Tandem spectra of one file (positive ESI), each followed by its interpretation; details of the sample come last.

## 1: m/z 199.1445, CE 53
56.0498 4
67.0545 3
68.0497 4 C4H6N+
70.0653 17 C4H8N+
72.0810 4 C4H10N+
79.0544 4
81.0337 53 C5H5O+
82.0653 8 C5H8N+
84.0445 6 C4H6NO+
86.0602 3
94.0652 4
95.0492 4
96.0446 3
98.0602 4
100.0758 100 C5H10NO+ (loss of C5H9NO)
101.0790 6
110.0602 4 C6H8NO+ (loss of C4H11NO)
112.0759 4 C6H10NO+ (loss of C4H9NO)
126.0552 4
126.0916 6 C7H12NO+ (loss of C3H7NO)
136.0760 4
138.0552 4
140.0709 11 C7H10NO2+ (loss of C3H9N)
152.0711 8
152.1073 4 C9H14NO+ (loss of CH5NO)
153.0551 7
153.1023 11 C8H13N2O+ (loss of C2H6O)
154.0866 40 C8H12NO2+ (loss of C2H7N)
180.0657 3
180.1019 3
181.0501 8
182.0815 7
The ion is C10H19N2O2+. RT = 5.7 min

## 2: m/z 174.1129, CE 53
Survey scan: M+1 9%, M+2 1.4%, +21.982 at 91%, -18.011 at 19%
56.0498 5 C3H6N+
61.0109 3
68.0497 10 C4H6N+
70.0653 10 C4H8N+
71.0494 4 C4H7O+
71.0731 3
72.0446 4
85.0285 3
86.0060 7
86.0601 6 C4H8NO+ (loss of C4H8O2)
86.0965 5 C5H12N+ (loss of C3H4O3)
87.0442 3
91.0544 6 C7H7+ (loss of CH9NO3)
96.0445 11 C5H6NO+ (loss of C3H10O2)
96.0684 5
98.0602 4 C5H8NO+ (loss of C3H8O2)
99.0443 5 C5H7O2+ (loss of C3H9NO)
100.0758 7 C5H10NO+ (loss of C3H6O2)
104.0530 4
105.0703 3
108.0810 4
110.0966 10 C7H12N+ (loss of CH2O2 + H2O)
114.0552 15 C5H8NO2+ (loss of C3H8O)
114.0916 5 C6H12NO+ (loss of C2H4O2)
124.0395 4
126.0552 4 C6H8NO2+ (loss of C2H8O)
128.0168 5
128.0708 9 C6H10NO2+ (loss of C2H6O)
128.1072 100 C7H14NO+ (loss of CH2O2)
129.1107 8
131.0856 3
133.1017 3
142.0502 3
156.0658 14
156.1021 9 C8H14NO2+ (loss of H2O)
174.1135 8 C8H16NO3+ (precursor)
C8H16NO3+; most likely C8H15NO3 as [M+H]+. No structure assigned. RT = 5.7 min.
Possible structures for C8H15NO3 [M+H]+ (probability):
- 3-methyl-2-(2-oxopropylamino)butanoic acid, CC(=O)CNC(C(=O)O)C(C)C: 5%
- N-acetyl-l-leucine, CC(=O)NC(CC(C)C)C(=O)O: 5%
- other: 90%

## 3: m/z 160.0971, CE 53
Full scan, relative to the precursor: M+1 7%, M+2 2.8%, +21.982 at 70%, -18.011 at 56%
57.0338 5 C3H5O+
69.0337 18 C4H5O+ (loss of C3H9NO2)
70.0653 18 C4H8N+ (loss of C3H6O3)
71.0494 4 C4H7O+ (loss of C3H7NO2)
72.0446 8 C3H6NO+ (loss of C4H8O2)
72.0810 6 C4H10N+ (loss of C3H4O3)
79.0543 3
81.0337 4
82.0652 4 C5H8N+ (loss of C2H6O3)
85.0286 6 C4H5O2+ (loss of C3H9NO)
86.0602 20 C4H8NO+ (loss of C3H6O2)
91.0544 4
96.0809 4 C6H10N+ (loss of CH2O2 + H2O)
98.0602 74 C5H8NO+ (loss of C2H6O2)
99.0440 4
99.0636 4
100.0393 4
100.0758 11 C5H10NO+ (loss of C2H4O2)
105.0700 4
112.0759 4 C6H10NO+ (loss of CH4O2)
114.0916 7 C6H12NO+ (loss of CH2O2)
115.0544 4
124.0759 12 C7H10NO+ (loss of 2 H2O)
142.0866 100 C7H12NO2+ (loss of H2O)
143.0902 7
160.0972 37 C7H14NO3+ (precursor)
The ion is C7H14NO3+. Likely class: Pyrrolidines. RT = 5.7 min

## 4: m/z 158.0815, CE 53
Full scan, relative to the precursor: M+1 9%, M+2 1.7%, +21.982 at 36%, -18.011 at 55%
56.0498 7 C3H6N+
57.0338 6 C3H5O+
67.0544 9 C5H7+ (loss of C2H5NO3)
68.0495 5 C4H6N+ (loss of C3H6O3)
69.0337 18 C4H5O+ (loss of C3H7NO2)
69.0700 8 C5H9+ (loss of C2H3NO3)
70.0653 20 C4H8N+ (loss of C3H4O3)
71.0493 16 C4H7O+ (loss of C3H5NO2)
72.0445 20 C3H6NO+ (loss of C4H6O2)
72.0810 6 C4H10N+ (loss of C3H2O3)
84.0446 30 C4H6NO+ (loss of C3H6O2)
84.0810 9 C5H10N+ (loss of C2H2O3)
85.0285 19 C4H5O2+ (loss of C3H7NO)
86.0601 21 C4H8NO+ (loss of C3H4O2)
86.0965 8 C5H12N+ (loss of C2O3)
93.0701 5
94.0653 5 C6H8N+ (loss of CH2O2 + H2O)
95.0493 6 C6H7O+ (loss of CH5NO2)
95.0857 16
97.0649 13 C6H9O+ (loss of CH3NO2)
98.0602 51 C5H8NO+ (loss of C2H4O2)
99.0442 11 C5H7O2+ (loss of C2H5NO)
99.0805 5 C6H11O+ (loss of CHNO2)
100.0758 18 C5H10NO+ (loss of C2H2O2)
102.0915 5 C5H12NO+ (loss of C2O2)
108.0444 7 C6H6NO+ (loss of CH6O2)
112.0758 69 C6H10NO+ (loss of CH2O2)
114.0551 6 C5H8NO2+ (loss of C2H4O)
114.0915 7 C6H12NO+ (loss of CO2)
116.0708 5 C5H10NO2+ (loss of C2H2O)
122.0602 5 C7H8NO+ (loss of 2 H2O)
125.0714 8
130.0865 5 C6H12NO2+ (loss of CO)
140.0709 84 C7H10NO2+ (loss of H2O)
141.0746 6
158.0814 100 C7H12NO3+ (precursor)
C7H12NO3+; most likely C7H11NO3 as [M+H]+. No structure assigned. RT = 5.8 min

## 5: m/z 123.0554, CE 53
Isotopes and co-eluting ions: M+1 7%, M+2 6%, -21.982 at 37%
53.0389 2 C4H5+ (loss of C2H2N2O)
67.0544 2
78.0340 2 C5H4N+ (loss of CH3NO)
79.0543 1
80.0496 32 C5H6N+ (loss of HNCO)
81.0531 2
81.0701 2
95.0494 1
96.0445 14 C5H6NO+ (loss of HCN)
96.0810 2
100.0244 4
106.0289 1 C6H4NO+ (loss of NH3)
118.0350 2
123.0555 100 C6H7N2O+ (precursor)
C6H6N2O, [M+H]+: Nicotinamide or an isomer (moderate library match). c1ccncc1C(N)=O Could also be Isonicotinamide (NC(=O)c1ccncc1). Class: Organoheterocyclic compounds > Pyridines and derivatives. RT = 5.9 min

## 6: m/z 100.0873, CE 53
56.0498 100 C3H6N+ (loss of CH4N2)
72.0809 20
82.0653 56
C4H10N3+; most likely C4H9N3 as [M+H]+. No structure assigned. RT = 5.9 min

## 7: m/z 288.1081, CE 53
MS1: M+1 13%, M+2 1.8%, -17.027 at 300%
55.0181 3
65.0388 5 C5H5+
67.0545 4 C5H7+
79.0542 5 C6H7+
83.0492 3
91.0545 5 C7H7+
95.0492 7 C6H7O+
101.0234 9 C4H5O3+
111.0439 3
123.0443 7 C7H7O2+
127.0393 12 C6H7O3+
137.0598 4 C8H9O2+
151.0392 11 C8H7O3+
153.0549 7 C8H9O3+
165.0549 38 C9H9O3+
166.0585 4
169.0502 8 C8H9O4+
179.0707 12 C10H11O3+
181.0507 4
183.0656 24 C9H11O4+
193.0501 18 C10H9O4+ (loss of C2H9NO3)
207.0658 16 C11H11O4+ (loss of CH7NO3)
211.0605 8 C10H11O5+ (loss of C2H7NO2)
225.0762 25 C11H13O5+ (loss of CH5NO2)
226.0791 4
235.0605 22 C12H11O5+ (loss of 2 H2O + NH3)
236.0634 3
243.0865 17 C11H15O6+ (loss of CH3NO)
253.0710 42 C12H13O6+ (loss of H2O + NH3)
254.0741 6
271.0817 100 C12H15O7+ (loss of NH3)
272.0848 15
C12H18NO7+; most likely C12H14O7 as [M+NH4]+. No structure assigned. RT = 5.9 min

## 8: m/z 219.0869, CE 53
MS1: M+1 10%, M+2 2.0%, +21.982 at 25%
71.0493 3
72.0809 3
81.0336 3
99.0442 4 C5H7O2+
111.0442 8 C6H7O2+
127.0392 100 C6H7O3+ (loss of C3H8O3)
128.0425 7
145.0498 28 C6H9O4+ (loss of C3H6O2)
219.0865 3 C9H15O6+ (precursor)
C9H15O6+; most likely C9H14O6 as [M+H]+. No structure assigned. RT = 5.9 min

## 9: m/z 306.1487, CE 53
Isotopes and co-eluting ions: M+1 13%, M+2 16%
61.0109 25 C2H5S+
70.0653 5 C4H8N+
84.0810 52 C5H10N+
91.0544 5 C7H7+
95.0493 3
127.0393 4
132.0844 100 C6H14NS+
133.0883 7
180.1019 3
289.1205 3
306.1498 33 C12H24N3O4S+ (precursor)
Tentative composition C12H24N3O4S+. RT = 6.0 min

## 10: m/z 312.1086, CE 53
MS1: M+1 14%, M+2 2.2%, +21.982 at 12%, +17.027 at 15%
65.0388 13 C5H5+
67.0544 9 C5H7+
68.0497 13 C4H6N+
70.0653 48 C4H8N+
79.0543 13 C6H7+
80.0496 15 C5H6N+
81.0337 18 C5H5O+
82.0652 15 C5H8N+
84.0809 20 C5H10N+
91.0543 19 C7H7+
94.0653 9 C6H8N+
95.0493 10 C6H7O+
96.0445 13 C5H6NO+
98.0603 8 C5H8NO+
106.0652 11 C7H8N+
110.0603 34 C6H8NO+
116.0709 13 C5H10NO2+
126.0553 21 C6H8NO2+
127.0393 22 C6H7O3+
136.0761 13 C8H10NO+
138.0553 97 C7H8NO2+
140.0710 10 C7H10NO2+
141.1026 10
146.0603 7 C9H8NO+
152.0713 12 C8H10NO2+
168.0659 15 C8H10NO3+
180.0660 100 C9H10NO3+
181.0695 10
188.0711 11 C11H10NO2+
206.0820 10 C11H12NO3+
213.1239 9
234.0766 62 C12H12NO4+ (loss of C2H6O3)
276.0871 55 C14H14NO5+ (loss of 2 H2O)
277.0907 8
294.0983 18 C14H16NO6+ (loss of H2O)
294.1360 16
C14H18NO7+; most likely C14H17NO7 as [M+H]+. No structure assigned. RT = 6.0 min

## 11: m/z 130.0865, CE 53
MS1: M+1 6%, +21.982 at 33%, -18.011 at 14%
55.0182 7 C3H3O+ (loss of C3H9NO)
56.0498 17 C3H6N+ (loss of C3H6O2)
57.0702 7 C4H9+ (loss of C2H3NO2)
58.0654 5 C3H8N+ (loss of C3H4O2)
60.0446 3
62.9293 4
67.0544 4
69.0336 4
69.0700 3
70.0289 4
70.0653 100 C4H8N+ (loss of C2H4O2)
71.0494 96 C4H7O+ (loss of C2H5NO)
72.0527 5
74.0237 4
74.0966 10 C4H12N+ (loss of C2O2)
83.0493 4
84.0446 12 C4H6NO+ (loss of C2H6O)
84.0810 17 C5H10N+ (loss of CH2O2)
85.0285 7 C4H5O2+ (loss of C2H7N)
85.0650 5 C5H9O+ (loss of CH3NO)
86.0603 6 C4H8NO+ (loss of C2H4O)
86.0965 6 C5H12N+ (loss of CO2)
87.0441 7 C4H7O2+ (loss of C2H5N)
88.0759 9 C4H10NO+ (loss of C2H2O)
91.0543 5
98.0603 52 C5H8NO+ (loss of CH4O)
101.1075 3
103.0545 3
107.9507 5
112.0759 11 C6H10NO+ (loss of H2O)
113.0599 6 C6H9O2+ (loss of NH3)
130.0866 47 C6H12NO2+ (precursor)
The ion is C6H12NO2+. RT = 6.0 min

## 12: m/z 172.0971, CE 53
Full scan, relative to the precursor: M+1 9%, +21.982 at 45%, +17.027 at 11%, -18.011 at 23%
67.0544 21 C5H7+
68.0497 10 C4H6N+
69.0338 8 C4H5O+
70.0653 42 C4H8N+
71.0494 13 C4H7O+
72.0446 10 C3H6NO+
72.0810 12 C4H10N+
79.0544 10 C6H7+ (loss of C2H7NO3)
81.0701 15 C6H9+ (loss of C2H5NO3)
82.0653 9 C5H8N+ (loss of C3H6O3)
83.0492 10 C5H7O+ (loss of C3H7NO2)
84.0446 8 C4H6NO+ (loss of C4H8O2)
84.0809 76 C5H10N+ (loss of C3H4O3)
95.0493 11 C6H7O+ (loss of C2H7NO2)
98.0603 12 C5H8NO+ (loss of C3H6O2)
98.0965 11 C6H12N+ (loss of C2H2O3)
99.0442 10 C5H7O2+ (loss of C3H7NO)
108.0810 10 C7H10N+ (loss of CH2O2 + H2O)
109.0649 9 C7H9O+ (loss of CH5NO2)
109.1014 15
111.0442 14 C6H7O2+ (loss of C2H7NO)
112.0397 9 C5H6NO2+ (loss of C3H8O)
112.0759 24 C6H10NO+ (loss of C2H4O2)
113.0598 8 C6H9O2+ (loss of C2H5NO)
114.0916 14 C6H12NO+ (loss of C2H2O2)
116.0708 12 C5H10NO2+ (loss of C3H4O)
125.0600 12 C7H9O2+ (loss of CH5NO)
125.1076 48
126.0916 100 C7H12NO+ (loss of CH2O2)
127.0952 8
129.1025 48
130.0865 30 C6H12NO2+ (loss of C2H2O)
137.0600 10 C8H9O2+ (loss of H2O + NH3)
153.0552 7
154.0865 42 C8H12NO2+ (loss of H2O)
172.0973 76 C8H14NO3+ (precursor)
C8H14NO3+; most likely C8H13NO3 as [M+H]+. No structure assigned. RT = 6.0 min

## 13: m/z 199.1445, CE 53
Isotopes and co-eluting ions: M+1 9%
70.0653 6 C4H8N+
81.0337 27 C5H5O+
82.0653 4
100.0758 100 C5H10NO+ (loss of C5H9NO)
101.0791 5
152.0711 3
154.0866 13 C8H12NO2+ (loss of C2H7N)
182.0814 3
The ion is C10H19N2O2+. RT = 6.1 min

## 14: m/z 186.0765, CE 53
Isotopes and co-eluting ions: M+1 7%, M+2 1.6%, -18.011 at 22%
56.0498 3
67.0545 5 C5H7+
68.0497 13 C4H6N+
70.0653 9 C4H8N+
84.0445 4 C4H6NO+
84.0809 5 C5H10N+
98.0602 8 C5H8NO+ (loss of C3H4O3)
112.0758 29 C6H10NO+ (loss of C2H2O3)
126.0552 4
140.0709 100 C7H10NO2+ (loss of CH2O2)
140.1070 9
141.0746 9
167.0538 3
186.0766 16 C8H12NO4+ (precursor)
The ion is C8H12NO4+. RT = 6.1 min.
Possible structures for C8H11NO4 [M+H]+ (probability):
- 1-(2-oxopropanoyl)pyrrolidine-2-carboxylic acid, CC(=O)C(=O)N1CCCC1C(=O)O: 23%
- other: 77%

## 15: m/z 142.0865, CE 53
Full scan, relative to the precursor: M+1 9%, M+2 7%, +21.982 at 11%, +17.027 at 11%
56.0498 13 C3H6N+ (loss of C4H6O2)
58.0654 5 C3H8N+ (loss of C4H4O2)
60.0447 4
68.0497 4
69.0337 4
69.0701 4
70.0653 8 C4H8N+ (loss of C3H4O2)
72.0810 7 C4H10N+ (loss of C3H2O2)
81.0449 8
82.0653 10 C5H8N+ (loss of C2H4O2)
83.0493 9 C5H7O+ (loss of C2H5NO)
85.0762 13
86.0602 5 C4H8NO+ (loss of C3H4O)
96.0445 3
96.0809 12 C6H10N+ (loss of CH2O2)
97.0650 4
98.0603 20 C5H8NO+ (loss of C2H4O)
98.0712 7
100.0758 100 C5H10NO+ (loss of C2H2O)
101.0792 7
112.0871 21
115.1232 3
124.0759 9 C7H10NO+ (loss of H2O)
142.0866 58 C7H12NO2+ (precursor)
The ion is C7H12NO2+. RT = 6.1 min

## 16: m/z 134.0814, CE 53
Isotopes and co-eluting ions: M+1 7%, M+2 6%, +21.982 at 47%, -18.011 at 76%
56.0498 27 C3H6N+ (loss of C2H6O3)
59.0494 15
74.0602 100 C3H8NO+ (loss of C2H4O2)
75.0635 3
79.0544 6
88.0394 4 C3H6NO2+ (loss of C2H6O)
91.0544 13
102.0551 5 C4H8NO2+ (loss of CH4O)
105.0701 13
116.0708 8 C5H10NO2+ (loss of H2O)
134.0812 15 C5H12NO3+ (precursor)
Level 3: related to the [M+H]+ ion of Homoserine, NC(CCO)C(=O)O, with +CH2 (+14.0157 Da). 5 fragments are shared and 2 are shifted. Formula C5H11NO3, [M+H]+. The formula is firmer than the structure. RT = 6.1 min

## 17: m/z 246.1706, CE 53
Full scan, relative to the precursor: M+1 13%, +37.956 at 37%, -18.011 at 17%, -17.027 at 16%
67.0544 28 C5H7+
68.0497 11
69.0701 12 C5H9+
70.0653 16
71.0494 9 C4H7O+
72.0809 14
79.0544 21 C6H7+
81.0336 15 C5H5O+
81.0700 18 C6H9+
83.0493 10 C5H7O+
84.0809 13
85.0285 22 C4H5O2+
85.0649 9 C5H9O+
86.0965 38
91.0544 43 C7H7+
93.0700 13 C7H9+
95.0492 18 C6H7O+
105.0701 26 C8H9+
109.0650 12 C7H9O+
111.0442 11 C6H7O2+
114.0916 11
127.0392 11 C6H7O3+
131.0856 11 C10H11+
133.1014 100 C10H13+
134.1046 10
147.1171 20 C11H15+ (loss of CH9NO4)
151.1120 34 C10H15O+ (loss of C2H9NO3)
155.0708 15
175.1121 15 C12H15O+ (loss of H9NO3)
193.1229 56 C12H17O2+ (loss of 2 H2O + NH3)
194.1260 9
202.1348 10
211.1334 59 C12H19O3+ (loss of H2O + NH3)
228.0871 9
228.1227 19
246.1705 11 C12H24NO4+ (precursor)
The ion is C12H24NO4+. RT = 6.1 min

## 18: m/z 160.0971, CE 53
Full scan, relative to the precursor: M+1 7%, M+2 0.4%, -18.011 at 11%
57.0338 3 C3H5O+
68.0497 3 C4H6N+ (loss of C3H8O3)
69.0337 18 C4H5O+ (loss of C3H9NO2)
70.0653 19 C4H8N+ (loss of C3H6O3)
86.0602 18 C4H8NO+ (loss of C3H6O2)
96.0809 4 C6H10N+ (loss of CH2O2 + H2O)
98.0602 78 C5H8NO+ (loss of C2H6O2)
99.0634 4
112.0759 3 C6H10NO+ (loss of CH4O2)
124.0760 12 C7H10NO+ (loss of 2 H2O)
142.0866 100 C7H12NO2+ (loss of H2O)
143.0902 8
160.0972 38 C7H14NO3+ (precursor)
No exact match. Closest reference: N-methyldeoxynojirimycin, CN1CC(O)C(O)C(O)C1CO ([M+H]+ 178.1074), shifted by -18.0106 (-H2O). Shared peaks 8, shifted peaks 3. That gives C7H14NO3+. The formula is firmer than the structure. RT = 6.1 min

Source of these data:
Species named by the depositors: Mus musculus
Mass spectrometer: Thermo Q Exactive Orbitrap
This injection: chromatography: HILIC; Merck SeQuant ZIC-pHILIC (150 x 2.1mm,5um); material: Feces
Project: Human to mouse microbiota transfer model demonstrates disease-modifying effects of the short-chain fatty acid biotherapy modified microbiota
